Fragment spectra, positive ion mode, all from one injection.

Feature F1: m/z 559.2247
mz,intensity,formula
144.066,100,C6H10NO3+
182.081,78,C9H12NO3+
150.055,44,C8H8NO2+
84.045,37,C4H6NO+
255.098,34,C11H15N2O5+
210.076,32,C10H12NO4+
227.103,31,C10H15N2O4+
499.204,22,C21H31N4O10+ loss of C2H4O2
122.060,21,C7H8NO+
269.113,17,C12H17N2O5+
168.066,15,C8H10NO3+
273.108,14,C11H17N2O6+
161.092,13,C6H13N2O3+
195.077,9,C9H11N2O3+
209.092,9,C10H13N2O3+
467.177,9,C20H27N4O9+ loss of C3H8O3
527.199,9,C22H31N4O11+ loss of CH4O
481.193,8,C21H29N4O9+ loss of C2H6O3
Identity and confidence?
Ion C23H35N4O12+, likely [M+H]+ of C23H34N4O12; structure open. Retention time: 206 s.

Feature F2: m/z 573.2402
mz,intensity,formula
144.066,100,C6H10NO3+
182.081,75,C9H12NO3+
150.055,36,C8H8NO2+
269.113,35,C12H17N2O5+
84.045,34,C4H6NO+
227.103,32,C10H15N2O4+
210.076,31,C10H12NO4+
242.114,30,C10H16N3O4+
513.220,22,C22H33N4O10+ loss of C2H4O2
255.098,19,C11H15N2O5+
481.192,17,C21H29N4O9+ loss of C3H8O3
122.060,17,C7H8NO+
355.198,17,C16H27N4O5+
101.071,16,C4H9N2O+
114.055,15,C5H8NO2+
209.093,12,C10H13N2O3+
353.134,11,C16H21N2O7+
287.124,11,C12H19N2O6+
What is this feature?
The ion is C24H37N4O12+. Likely class: Carboxylic acids and derivatives. Retention time: 248 s.

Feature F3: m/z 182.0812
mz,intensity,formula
141.055,100,C7H9O3+ loss of C2H3N
140.071,84,C7H10NO2+ loss of C2H2O
123.044,10,C7H7O2+ loss of C2H5NO
95.049,5,C6H7O+ loss of C3H5NO2
Which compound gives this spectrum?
The ion is C9H12NO3+. Retention time: 231 s.

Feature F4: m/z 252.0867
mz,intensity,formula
149.023,100,C8H5O3+
220.061,45,C11H10NO4+ loss of CH4O
178.050,13,C9H8NO3+ loss of C3H6O2
107.086,13,C8H11+
189.164,7,
79.054,6,C6H7+
125.096,5,
217.142,4,
252.086,4,C12H14NO5+ (precursor)
81.070,4,
235.015,4,
97.101,3,
93.070,3,
Which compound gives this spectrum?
Ion C12H14NO5+, likely [M+H]+ of C12H13NO5; structure open. Retention time: 260 s.

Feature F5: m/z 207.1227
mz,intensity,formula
117.055,100,C5H9O3+ loss of C4H10O2
117.091,53,C6H13O2+ loss of C3H6O3
89.060,24,C4H9O2+
135.102,17,C6H15O3+ loss of C3H4O2
190.032,12,
137.006,3,
Best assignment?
Ion C9H19O5+, likely [M+H]+ of C9H18O5; structure open. Retention time: 229 s.

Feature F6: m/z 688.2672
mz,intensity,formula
144.066,100,C6H10NO3+
182.081,75,C9H12NO3+
255.098,51,C11H15N2O5+
150.055,43,C8H8NO2+
84.045,27,C4H6NO+
210.076,27,C10H12NO4+
227.103,22,C10H15N2O4+
122.060,21,C7H8NO+
273.108,18,C11H17N2O6+
168.066,18,C8H10NO3+
241.082,16,C10H13N2O5+
130.050,15,C5H8NO3+
161.092,13,C6H13N2O3+
195.076,12,C9H11N2O3+
196.061,9,C9H10NO4+
269.114,9,C12H17N2O5+
356.146,9,C15H22N3O7+
656.242,8,C27H38N5O14+ loss of CH4O
Identity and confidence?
Ion C28H42N5O15+, likely [M+H]+ of C28H41N5O15; structure open. Retention time: 203 s.

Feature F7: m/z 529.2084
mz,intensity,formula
321.124,100,C19H17N2O3+
338.150,37,C19H20N3O3+
277.134,19,C18H17N2O+
484.187,18,C28H26N3O5+ loss of CH3NO
136.076,17,C8H10NO+
248.107,17,C17H14NO+
529.207,12,C29H29N4O6+ (precursor)
501.213,7,C28H29N4O5+ loss of CO
292.145,7,C18H18N3O+
260.107,6,C18H14NO+
512.181,5,C29H26N3O6+ loss of NH3
263.118,4,C17H15N2O+
265.135,3,
395.175,3,
495.157,3,
466.178,3,
Annotation?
Ion C29H29N4O6+, likely [M+H]+ of C29H28N4O6; structure open. Retention time: 293 s.
Candidates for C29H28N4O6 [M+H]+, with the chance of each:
- NC1Cc2ccc(O)c(c2)-c2ccc3[nH]cc(c3c2)CC(C(=O)O)NC(=O)C(Cc2ccc(O)cc2)NC1=O (in silico) (0.07)
- NC1Cc2ccc(O)c(c2)-n2cc(c3ccccc32)CC(C(=O)O)NC(=O)C(Cc2ccc(O)cc2)NC1=O (0.05)
- something else (0.88)

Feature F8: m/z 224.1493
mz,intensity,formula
117.055,100,C5H9O3+
117.091,89,C6H13O2+
135.102,38,C6H15O3+ loss of C3H7NO2
89.060,16,C4H9O2+
Annotation?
The ion is C9H22NO5+. Retention time: 228 s.

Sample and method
Source given for the study: environmental samples
Mass spectrometer: Q Exactive
Study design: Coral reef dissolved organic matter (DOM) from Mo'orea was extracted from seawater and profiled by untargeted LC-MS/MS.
This injection: setting: coral reef, Mo'orea; method: Q Exactive LC-MS/MS, PPL extract; material: seawater DOM (PPL extract)
Project: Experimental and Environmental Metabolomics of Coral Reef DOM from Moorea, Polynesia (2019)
